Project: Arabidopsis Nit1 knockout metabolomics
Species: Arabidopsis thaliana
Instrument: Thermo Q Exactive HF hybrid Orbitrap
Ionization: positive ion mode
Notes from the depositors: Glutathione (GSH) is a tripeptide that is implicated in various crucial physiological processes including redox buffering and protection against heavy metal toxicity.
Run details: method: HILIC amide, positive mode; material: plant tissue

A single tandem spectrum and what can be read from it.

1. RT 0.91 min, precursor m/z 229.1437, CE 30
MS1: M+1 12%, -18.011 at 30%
55.0546 14 C4H7+
57.0702 21 C4H9+
67.0544 9 C5H7+
83.0493 6 C5H7O+
83.0856 5 C6H11+
101.0962 9 C6H13O+
109.1013 19 C8H13+
111.0442 23 C6H7O2+
127.0755 3
129.0548 2
155.0703 100 C8H11O3+
155.1064 3
173.1174 16 C9H17O3+

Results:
1 (229.1437): The ion is C12H21O4+.
Structure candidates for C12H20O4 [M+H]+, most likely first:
2-butoxyethyl 2-oxocyclopentane-1-carboxylate, CCCCOCCOC(=O)C1CCCC1=O (10%)
4-(2-butoxyethoxy)-2,5-dimethylfuran-3-one, CCCCOCCOC1=C(C)OC(C)C1=O (4%)
not listed (86%)
